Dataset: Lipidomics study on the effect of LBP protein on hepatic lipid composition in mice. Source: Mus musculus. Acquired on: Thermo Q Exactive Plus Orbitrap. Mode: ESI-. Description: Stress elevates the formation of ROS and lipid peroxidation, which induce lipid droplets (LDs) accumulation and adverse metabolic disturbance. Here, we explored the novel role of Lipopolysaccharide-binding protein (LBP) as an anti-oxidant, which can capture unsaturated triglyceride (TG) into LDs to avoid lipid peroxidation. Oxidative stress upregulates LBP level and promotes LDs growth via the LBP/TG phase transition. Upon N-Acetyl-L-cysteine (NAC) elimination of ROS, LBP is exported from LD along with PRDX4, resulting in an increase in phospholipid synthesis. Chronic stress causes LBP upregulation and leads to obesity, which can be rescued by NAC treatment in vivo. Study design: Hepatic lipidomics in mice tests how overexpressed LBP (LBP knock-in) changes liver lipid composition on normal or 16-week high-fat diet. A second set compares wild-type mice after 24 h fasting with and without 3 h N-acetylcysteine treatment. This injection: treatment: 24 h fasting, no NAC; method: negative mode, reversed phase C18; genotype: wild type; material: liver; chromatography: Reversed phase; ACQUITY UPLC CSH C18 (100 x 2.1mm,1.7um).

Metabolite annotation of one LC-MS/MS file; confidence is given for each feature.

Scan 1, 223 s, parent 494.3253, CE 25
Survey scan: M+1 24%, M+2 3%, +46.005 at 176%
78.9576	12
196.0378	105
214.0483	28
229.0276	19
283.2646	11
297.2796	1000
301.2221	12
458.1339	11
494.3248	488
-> lysophosphatidylethanolamine; LPE 19:0; C24H50NO7P; [M-H]-. The spectrum gives chain length, not branching or attachment site.
Peak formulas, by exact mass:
494.3248 precursor
297.2796 C19H37O2- loss of C5H12NO5P
196.0378 C5H11NO5P-

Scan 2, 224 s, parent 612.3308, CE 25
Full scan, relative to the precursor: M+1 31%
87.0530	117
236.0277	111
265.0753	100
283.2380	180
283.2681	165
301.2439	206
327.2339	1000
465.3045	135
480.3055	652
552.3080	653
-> Lipid: LPC 22:6 (C30H50NO7P, [M+HCOO]-). Double-bond position and branching are not determined.
Peak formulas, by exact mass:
552.3080 C29H47NO7P- loss of C2H4O2

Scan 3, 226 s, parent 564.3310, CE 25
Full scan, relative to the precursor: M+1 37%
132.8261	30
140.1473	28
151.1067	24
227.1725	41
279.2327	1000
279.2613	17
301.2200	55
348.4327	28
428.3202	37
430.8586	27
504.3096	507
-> [M+HCOO]- of LPC 18:2, C26H50NO7P (rule-based lipid annotation).
Peak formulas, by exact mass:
504.3096 C25H47NO7P- loss of C2H4O2
279.2327 C18H31O2-

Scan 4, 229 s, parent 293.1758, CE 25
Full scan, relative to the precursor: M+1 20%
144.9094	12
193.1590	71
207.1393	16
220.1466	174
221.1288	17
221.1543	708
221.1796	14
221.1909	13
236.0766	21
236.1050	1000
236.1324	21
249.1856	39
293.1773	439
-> Ion formula C17H25O4-; adduct and structure open. Confidence 1.00.
Peak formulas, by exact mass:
293.1773 precursor
236.1050 C13H16O4-•
221.1543 C14H21O2- loss of C3H4O2
220.1466 C14H20O2-•
193.1590 C13H21O- loss of C4H4O3

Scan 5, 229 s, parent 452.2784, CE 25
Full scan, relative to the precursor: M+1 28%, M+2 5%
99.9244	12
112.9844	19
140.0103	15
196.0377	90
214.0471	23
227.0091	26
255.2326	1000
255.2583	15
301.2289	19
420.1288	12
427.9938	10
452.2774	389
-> Lipid: LPE 16:0 (C21H44NO7P, [M-H]-). The spectrum gives chain length, not branching or attachment site.
Peak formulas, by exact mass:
452.2774 precursor
255.2326 C16H31O2- loss of C5H12NO5P
196.0377 C5H11NO5P-

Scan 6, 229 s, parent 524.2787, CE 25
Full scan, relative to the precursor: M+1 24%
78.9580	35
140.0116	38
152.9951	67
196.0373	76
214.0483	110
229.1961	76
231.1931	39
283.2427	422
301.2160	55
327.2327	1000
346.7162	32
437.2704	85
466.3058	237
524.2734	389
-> [M-H]- of LPE 22:6, C27H44NO7P (rule-based lipid annotation).
Peak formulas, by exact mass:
524.2734 precursor
327.2327 C22H31O2- loss of C5H12NO5P
283.2427 C21H31-
229.1961 C17H25-
214.0483 C5H13NO6P-
196.0373 C5H11NO5P-
152.9951 C3H6O5P-

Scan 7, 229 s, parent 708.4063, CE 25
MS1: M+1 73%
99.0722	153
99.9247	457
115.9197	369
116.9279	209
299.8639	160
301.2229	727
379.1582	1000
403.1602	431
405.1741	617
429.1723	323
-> Ion C41H51FN7O3-; neutral C41H52FN7O3, RDBE 19; structure open.
Peak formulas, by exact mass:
403.1602 C28H20FN2-
379.1582 C21H20FN4O2-

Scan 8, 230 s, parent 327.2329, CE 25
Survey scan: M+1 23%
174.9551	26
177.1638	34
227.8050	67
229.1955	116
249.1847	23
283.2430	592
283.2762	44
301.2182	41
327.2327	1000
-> Ion formula C22H31O2-; adduct and structure open. Class: Fatty Acyls. May be an in-source fragment. Confidence 1.00.
Peak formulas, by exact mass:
327.2327 precursor
283.2430 C21H31- loss of CO2
229.1955 C17H25- loss of C5H6O2
177.1638 C13H21- loss of C9H10O2

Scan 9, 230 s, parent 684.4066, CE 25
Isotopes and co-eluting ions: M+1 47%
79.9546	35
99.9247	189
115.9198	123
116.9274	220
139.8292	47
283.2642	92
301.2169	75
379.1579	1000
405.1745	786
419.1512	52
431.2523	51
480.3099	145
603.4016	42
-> Formula only (level 4): C36H53F2N7O4, [M-H]-.
Peak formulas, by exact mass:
603.4016 C35H51N6O3- loss of CHF2NO
431.2523 C25H33F2N2O2-
405.1745 C20H23F2N4O3-
283.2642 C18H35O2-

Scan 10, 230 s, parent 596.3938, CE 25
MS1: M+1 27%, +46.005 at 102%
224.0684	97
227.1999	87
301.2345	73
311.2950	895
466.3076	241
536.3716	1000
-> LPC 20:0, C28H58NO7P, [M+HCOO]-; lysophosphatidylcholine by its class-specific fragments.
Peak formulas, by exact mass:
536.3716 C27H55NO7P- loss of C2H4O2
466.3076 C26H45NO4P- loss of C3H14O5
311.2950 C20H39O2-
224.0684 C7H15NO5P-

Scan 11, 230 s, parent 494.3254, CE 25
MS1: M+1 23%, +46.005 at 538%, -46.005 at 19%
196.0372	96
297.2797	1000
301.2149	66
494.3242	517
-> Ion formula C24H49NO7P-; adduct and structure open. Confidence 1.00.
Peak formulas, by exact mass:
494.3242 precursor
297.2797 C19H37O2- loss of C5H12NO5P
196.0372 C5H11NO5P-

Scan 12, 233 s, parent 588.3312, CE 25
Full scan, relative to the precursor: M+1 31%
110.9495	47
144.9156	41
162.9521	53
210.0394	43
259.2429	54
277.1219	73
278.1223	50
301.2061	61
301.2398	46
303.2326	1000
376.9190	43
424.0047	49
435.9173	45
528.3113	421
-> Lipid: LPC 20:4 (C28H50NO7P, [M+HCOO]-). Double-bond position and branching are not determined.
Peak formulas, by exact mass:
303.2326 C20H31O2-
259.2429 C19H31-

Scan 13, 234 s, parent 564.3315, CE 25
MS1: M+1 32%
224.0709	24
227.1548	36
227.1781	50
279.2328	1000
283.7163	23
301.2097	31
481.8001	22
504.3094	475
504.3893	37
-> Lipid: LPC 18:2 (C26H50NO7P, [M+HCOO]-). The chain is known only by its carbons and double bonds.
Peak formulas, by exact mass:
504.3094 C25H47NO7P- loss of C2H4O2
279.2328 C18H31O2-

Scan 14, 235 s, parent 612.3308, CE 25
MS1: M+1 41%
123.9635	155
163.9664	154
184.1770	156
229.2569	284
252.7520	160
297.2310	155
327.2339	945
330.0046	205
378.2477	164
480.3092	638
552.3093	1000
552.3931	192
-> Lipid: LPC 22:6 (C30H50NO7P, [M+HCOO]-). Double-bond position and branching are not determined.
Peak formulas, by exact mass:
552.3093 C29H47NO7P- loss of C2H4O2
480.3092 C23H47NO7P- loss of C8H4O2

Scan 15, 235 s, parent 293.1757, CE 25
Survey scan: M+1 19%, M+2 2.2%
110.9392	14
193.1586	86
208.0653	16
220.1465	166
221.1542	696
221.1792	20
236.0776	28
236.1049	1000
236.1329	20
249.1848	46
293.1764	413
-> Ion formula C17H25O4-; adduct and structure open. Confidence 1.00.
Peak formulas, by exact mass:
293.1764 precursor
249.1848 C16H25O2- loss of CO2
236.1049 C13H16O4-•
221.1542 C14H21O2- loss of C3H4O2
220.1465 C14H20O2-•
193.1586 C13H21O- loss of C4H4O3

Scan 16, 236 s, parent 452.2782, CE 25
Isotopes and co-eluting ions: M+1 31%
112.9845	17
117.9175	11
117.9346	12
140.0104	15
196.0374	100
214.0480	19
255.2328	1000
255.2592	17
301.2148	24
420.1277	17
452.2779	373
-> Lipid: LPE 16:0 (C21H44NO7P, [M-H]-).
Peak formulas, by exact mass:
452.2779 precursor
255.2328 C16H31O2- loss of C5H12NO5P
196.0374 C5H11NO5P-

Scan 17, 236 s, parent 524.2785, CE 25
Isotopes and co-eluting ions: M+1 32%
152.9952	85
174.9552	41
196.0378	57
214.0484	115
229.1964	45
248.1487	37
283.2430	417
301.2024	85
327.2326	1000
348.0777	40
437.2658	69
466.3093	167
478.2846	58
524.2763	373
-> Lipid: LPE 22:6 (C27H44NO7P, [M-H]-). The chain is known only by its carbons and double bonds.
Peak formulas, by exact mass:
524.2763 precursor
327.2326 C22H31O2- loss of C5H12NO5P
283.2430 C21H31-
229.1964 C17H25-
214.0484 C5H13NO6P-
196.0378 C5H11NO5P-
152.9952 C3H6O5P-

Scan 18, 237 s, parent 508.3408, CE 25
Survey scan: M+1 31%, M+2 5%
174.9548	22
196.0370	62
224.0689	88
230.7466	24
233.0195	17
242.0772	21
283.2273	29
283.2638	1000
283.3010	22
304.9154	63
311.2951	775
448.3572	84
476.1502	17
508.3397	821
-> Level 3: LPE 20:0 | C25H52NO7P | [M-H]-. The spectrum gives chain length, not branching or attachment site.
Peak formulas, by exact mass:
508.3397 precursor
311.2951 C20H39O2- loss of C5H12NO5P
283.2638 C18H35O2-
224.0689 C7H15NO5P-
196.0370 C5H11NO5P-

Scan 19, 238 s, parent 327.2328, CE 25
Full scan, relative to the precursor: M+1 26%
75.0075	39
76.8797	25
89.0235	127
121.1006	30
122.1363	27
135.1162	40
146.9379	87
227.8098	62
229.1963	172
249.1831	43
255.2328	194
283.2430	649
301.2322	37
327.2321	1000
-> Ion formula C22H31O2-; adduct and structure open. Class: Fatty Acyls. May be an in-source fragment. Confidence 1.00.
Peak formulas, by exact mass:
327.2321 precursor
283.2430 C21H31- loss of CO2
229.1963 C17H25- loss of C5H6O2

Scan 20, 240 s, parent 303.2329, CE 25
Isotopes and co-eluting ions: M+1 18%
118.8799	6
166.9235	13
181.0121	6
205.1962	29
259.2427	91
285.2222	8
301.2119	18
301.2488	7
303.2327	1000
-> Lipid FA 20:4 (C20H32O2, [M-H]-); chains and positions are not fixed. Confidence 0.94.
Peak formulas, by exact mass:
303.2327 precursor
285.2222 C20H29O- loss of H2O
259.2427 C19H31- loss of CO2
205.1962 C15H25- loss of C5H6O2
